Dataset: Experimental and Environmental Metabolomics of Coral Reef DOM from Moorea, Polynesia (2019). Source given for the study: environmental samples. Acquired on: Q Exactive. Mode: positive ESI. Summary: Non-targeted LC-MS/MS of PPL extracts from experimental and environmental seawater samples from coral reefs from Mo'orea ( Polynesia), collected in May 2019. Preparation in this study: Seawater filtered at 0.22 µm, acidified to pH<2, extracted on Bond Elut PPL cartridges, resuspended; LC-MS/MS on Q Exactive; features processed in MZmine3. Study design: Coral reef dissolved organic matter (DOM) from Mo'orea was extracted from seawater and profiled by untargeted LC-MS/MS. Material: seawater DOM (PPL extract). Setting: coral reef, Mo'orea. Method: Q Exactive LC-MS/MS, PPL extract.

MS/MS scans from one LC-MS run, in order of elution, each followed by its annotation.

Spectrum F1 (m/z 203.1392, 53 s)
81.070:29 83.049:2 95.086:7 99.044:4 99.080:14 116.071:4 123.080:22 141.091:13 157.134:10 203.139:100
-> Ion formula C9H19N2O3+; adduct and structure open. Estimated probability 0.98.
Fragment ions: 81.070 = C6H9+; 83.049 = C5H7O+; 95.086 = C7H11+; 99.044 = C5H7O2+; 99.080 = C6H11O+; 116.071 = C5H10NO2+ (loss of C4H9NO); 141.091 = C8H13O2+ (loss of CH6N2O); 157.134 = C8H17N2O+ (loss of CH2O2); 203.139 = C9H19N2O3+ precursor

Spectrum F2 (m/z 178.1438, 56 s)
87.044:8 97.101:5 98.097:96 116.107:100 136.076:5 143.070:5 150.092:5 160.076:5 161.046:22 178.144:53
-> Ion C8H20NO3+, likely [M+H]+ of C8H19NO3; structure open. Estimated probability 0.98.
Fragment ions: 87.044 = C4H7O2+ (loss of C4H13NO); 97.101 = C7H13+ (loss of CH7NO3); 98.097 = C6H12N+ (loss of C2H8O3); 116.107 = C6H14NO+ (loss of C2H6O2); 178.144 = C8H20NO3+ precursor

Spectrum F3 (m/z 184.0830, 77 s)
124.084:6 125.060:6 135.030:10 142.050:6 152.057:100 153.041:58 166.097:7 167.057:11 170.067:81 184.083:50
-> Ion C6H10N5O2+, likely [M+H]+ of C6H9N5O2; structure open. Estimated probability 0.98.
Fragment ions: 135.030 = C5H3N4O+ (loss of CH7NO); 152.057 = C5H6N5O+ (loss of CH4O); 153.041 = C5H5N4O2+ (loss of CH5N); 167.057 = C6H7N4O2+ (loss of NH3); 170.067 = C5H8N5O2+ (loss of CH2); 184.083 = C6H10N5O2+ precursor

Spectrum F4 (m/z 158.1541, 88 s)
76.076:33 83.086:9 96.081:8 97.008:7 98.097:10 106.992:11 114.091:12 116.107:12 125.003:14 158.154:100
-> Ion C9H20NO+, likely [M+H]+ of C9H19NO; structure open. Estimated probability 0.92.
Fragment ions: 76.076 = C3H10NO+ (loss of C6H10); 83.086 = C6H11+ (loss of C3H9NO); 96.081 = C6H10N+ (loss of C3H10O); 98.097 = C6H12N+ (loss of C3H8O); 114.091 = C6H12NO+ (loss of C3H8); 116.107 = C6H14NO+ (loss of C3H6); 158.154 = C9H20NO+ precursor

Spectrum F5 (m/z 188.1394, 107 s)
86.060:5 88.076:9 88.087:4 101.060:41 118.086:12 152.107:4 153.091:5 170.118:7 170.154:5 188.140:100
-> Ion formula C8H18N3O2+; adduct and structure open. Estimated probability 0.97.
Fragment ions: 86.060 = C4H8NO+; 88.076 = C4H10NO+; 88.087 = C3H10N3+; 101.060 = C5H9O2+ (loss of C3H9N3); 118.086 = C5H12NO2+ (loss of C3H6N2); 188.140 = C8H18N3O2+ precursor

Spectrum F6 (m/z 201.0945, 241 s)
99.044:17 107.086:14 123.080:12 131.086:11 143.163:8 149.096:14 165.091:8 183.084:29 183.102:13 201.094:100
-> Ion C10H17O2S+, likely [M+H]+ of C10H16O2S; structure open. Estimated probability 0.72.
Fragment ions: 99.044 = C5H7O2+; 107.086 = C8H11+ (loss of C2H6O2S); 131.086 = C10H11+ (loss of H6O2S); 165.091 = C10H13O2+ (loss of H4S); 183.084 = C10H15OS+ (loss of H2O); 201.094 = C10H17O2S+ precursor

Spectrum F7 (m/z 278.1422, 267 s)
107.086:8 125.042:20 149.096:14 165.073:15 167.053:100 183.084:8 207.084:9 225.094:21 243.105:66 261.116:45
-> Ion formula C12H24NO4S+; adduct and structure open. Estimated probability 1.00.
Fragment ions: 107.086 = C8H11+; 125.042 = C7H9S+; 165.073 = C10H13S+; 167.053 = C9H11OS+; 183.084 = C10H15OS+ (loss of C2H9NO3); 207.084 = C12H15OS+ (loss of H9NO3); 225.094 = C12H17O2S+ (loss of 2 H2O + NH3); 243.105 = C12H19O3S+ (loss of H2O + NH3); 261.116 = C12H21O4S+ (loss of NH3)

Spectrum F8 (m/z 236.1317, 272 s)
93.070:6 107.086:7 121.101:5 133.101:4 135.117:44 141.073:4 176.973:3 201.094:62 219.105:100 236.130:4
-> Ion formula C10H22NO3S+; adduct and structure open. Estimated probability 1.00.
Fragment ions: 93.070 = C7H9+; 107.086 = C8H11+; 135.117 = C10H15+; 201.094 = C10H17O2S+ (loss of H2O + NH3); 219.105 = C10H19O3S+ (loss of NH3); 236.130 = C10H22NO3S+ precursor

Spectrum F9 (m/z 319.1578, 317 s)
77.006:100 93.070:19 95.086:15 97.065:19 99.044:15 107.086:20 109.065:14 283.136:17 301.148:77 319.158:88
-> Tentative composition C15H27O5S+. Estimated probability 0.56.
Fragment ions: 77.006 = C2H5OS+; 93.070 = C7H9+; 95.086 = C7H11+; 97.065 = C6H9O+; 99.044 = C5H7O2+; 107.086 = C8H11+; 109.065 = C7H9O+; 283.136 = C15H23O3S+ (loss of 2 H2O); 301.148 = C15H25O4S+ (loss of H2O); 319.158 = C15H27O5S+ precursor

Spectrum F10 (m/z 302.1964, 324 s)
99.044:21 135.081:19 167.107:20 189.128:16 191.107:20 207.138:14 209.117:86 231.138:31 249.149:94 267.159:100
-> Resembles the [M+NH4]+ spectrum of Cyperanic acid (C=C(C(=O)O)C1CCC2(C)CCC(O)C2(C(C)=O)C1, m/z 284.1856); the precursor differs by +H2O. That gives C15H28NO5+. The formula is firmer than the structure.
Fragment ions: 189.128 = C13H17O+; 191.107 = C12H15O2+; 207.138 = C13H19O2+ (loss of C2H9NO3); 209.117 = C12H17O3+ (loss of C3H11NO2); 231.138 = C15H19O2+ (loss of H9NO3); 249.149 = C15H21O3+ (loss of 2 H2O + NH3); 267.159 = C15H23O4+ (loss of H2O + NH3)

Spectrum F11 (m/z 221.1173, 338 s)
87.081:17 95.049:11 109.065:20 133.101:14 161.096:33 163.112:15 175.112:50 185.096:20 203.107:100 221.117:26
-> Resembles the [M+H-H2O]+ spectrum of artemisinin (CC1CCC2C(C)C(=O)OC3OC4(C)CCC1C32OO4, m/z 265.1434); the precursor differs by -C2H4O. That gives C13H17O3+. The formula is firmer than the structure.
Fragment ions: 95.049 = C6H7O+; 109.065 = C7H9O+; 161.096 = C11H13O+ (loss of C2H4O2); 163.112 = C11H15O+ (loss of C2H2O2); 175.112 = C12H15O+ (loss of CH2O2); 185.096 = C13H13O+ (loss of 2 H2O); 203.107 = C13H15O2+ (loss of H2O); 221.117 = C13H17O3+ precursor

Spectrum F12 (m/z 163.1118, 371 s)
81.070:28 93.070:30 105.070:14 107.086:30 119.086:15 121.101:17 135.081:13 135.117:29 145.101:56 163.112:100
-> Ion formula C11H15O+; adduct and structure open. Estimated probability 1.00.
Fragment ions: 81.070 = C6H9+ (loss of C5H6O); 93.070 = C7H9+ (loss of C4H6O); 105.070 = C8H9+ (loss of C3H6O); 107.086 = C8H11+ (loss of C3H4O); 119.086 = C9H11+ (loss of C2H4O); 135.117 = C10H15+ (loss of CO); 145.101 = C11H13+ (loss of H2O); 163.112 = C11H15O+ precursor

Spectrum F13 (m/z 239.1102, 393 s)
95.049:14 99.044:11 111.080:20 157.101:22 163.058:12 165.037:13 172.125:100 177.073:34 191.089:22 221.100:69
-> Ion formula C13H19O2S+; adduct and structure open. Estimated probability 0.97.
Fragment ions: 95.049 = C6H7O+; 99.044 = C5H7O2+; 111.080 = C7H11O+; 157.101 = C12H13+ (loss of CH6O2S); 163.058 = C10H11S+ (loss of C3H8O2); 165.037 = C9H9OS+ (loss of C4H10O); 172.125 = C13H16+•; 177.073 = C11H13S+ (loss of C2H6O2); 191.089 = C12H15S+ (loss of CH4O2); 221.100 = C13H17OS+ (loss of H2O)

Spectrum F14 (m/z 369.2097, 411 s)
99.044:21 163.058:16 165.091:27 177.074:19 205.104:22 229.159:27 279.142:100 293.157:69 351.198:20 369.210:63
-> Precursor ion composition C20H33O4S+; no structure assigned.
Fragment ions: 99.044 = C5H7O2+; 163.058 = C10H11S+; 165.091 = C10H13O2+; 177.074 = C11H13S+; 205.104 = C13H17S+; 229.159 = C16H21O+; 279.142 = C16H23O2S+ (loss of C4H10O2); 293.157 = C17H25O2S+ (loss of C3H8O2); 351.198 = C20H31O3S+ (loss of H2O); 369.210 = C20H33O4S+ precursor

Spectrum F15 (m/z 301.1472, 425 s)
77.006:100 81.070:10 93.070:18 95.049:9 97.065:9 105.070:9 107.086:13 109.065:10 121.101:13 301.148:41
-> The ion is best explained as C15H25O4S+.
Fragment ions: 77.006 = C2H5OS+; 81.070 = C6H9+; 93.070 = C7H9+; 95.049 = C6H7O+; 97.065 = C6H9O+; 105.070 = C8H9+; 107.086 = C8H11+; 109.065 = C7H9O+; 301.148 = C15H25O4S+ precursor

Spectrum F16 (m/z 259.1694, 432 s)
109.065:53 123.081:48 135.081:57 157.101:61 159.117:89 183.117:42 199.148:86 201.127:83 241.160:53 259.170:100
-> Ion formula C17H23O2+; adduct and structure open. Estimated probability 1.00.
Fragment ions: 109.065 = C7H9O+; 157.101 = C12H13+; 159.117 = C12H15+; 183.117 = C14H15+ (loss of C3H8O2); 199.148 = C15H19+ (loss of C2H4O2); 201.127 = C14H17O+ (loss of C3H6O); 241.160 = C17H21O+ (loss of H2O); 259.170 = C17H23O2+ precursor

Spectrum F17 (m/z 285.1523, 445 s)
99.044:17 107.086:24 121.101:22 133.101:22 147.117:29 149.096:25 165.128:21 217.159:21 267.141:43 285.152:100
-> Ion formula C15H25O3S+; adduct and structure open. Estimated probability 0.91.
Fragment ions: 99.044 = C5H7O2+; 107.086 = C8H11+; 147.117 = C11H15+; 165.128 = C11H17O+; 217.159 = C15H21O+ (loss of H4O2S); 267.141 = C15H23O2S+ (loss of H2O); 285.152 = C15H25O3S+ precursor

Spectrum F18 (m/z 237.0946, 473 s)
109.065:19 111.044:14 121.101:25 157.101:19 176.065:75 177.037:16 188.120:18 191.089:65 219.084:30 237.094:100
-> Ion formula C13H17O2S+; adduct and structure open. Estimated probability 0.98.
Fragment ions: 109.065 = C7H9O+; 111.044 = C6H7O2+; 157.101 = C12H13+ (loss of CH4O2S); 176.065 = C11H12S+•; 177.037 = C10H9OS+ (loss of C3H8O); 188.120 = C13H16O+•; 191.089 = C12H15S+ (loss of CH2O2); 219.084 = C13H15OS+ (loss of H2O); 237.094 = C13H17O2S+ precursor

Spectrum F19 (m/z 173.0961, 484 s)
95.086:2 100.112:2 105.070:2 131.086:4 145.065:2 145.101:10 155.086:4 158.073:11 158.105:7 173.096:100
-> Ion formula C12H13O+; adduct and structure open. Estimated probability 0.99.
Fragment ions: 105.070 = C8H9+ (loss of C4H4O); 131.086 = C10H11+ (loss of C2H2O); 145.065 = C10H9O+ (loss of C2H4); 145.101 = C11H13+ (loss of CO); 155.086 = C12H11+ (loss of H2O); 158.073 = C11H10O+•; 173.096 = C12H13O+ precursor

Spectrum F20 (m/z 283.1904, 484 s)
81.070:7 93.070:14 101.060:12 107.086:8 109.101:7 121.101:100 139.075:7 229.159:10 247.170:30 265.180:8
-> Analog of 7-methylidene-10-oxo-4-propan-2-ylundec-5-enoic acid (C=C(C=CC(CCC(=O)O)C(C)C)CCC(C)=O); mass difference +30.0106, +CH2O. That gives C16H26O4 ([M+H]+). The formula is firmer than the structure.
Fragment ions: 81.070 = C6H9+; 93.070 = C7H9+; 101.060 = C5H9O2+; 107.086 = C8H11+; 109.101 = C8H13+; 139.075 = C8H11O2+; 229.159 = C16H21O+ (loss of 3 H2O); 247.170 = C16H23O2+ (loss of 2 H2O); 265.180 = C16H25O3+ (loss of H2O)
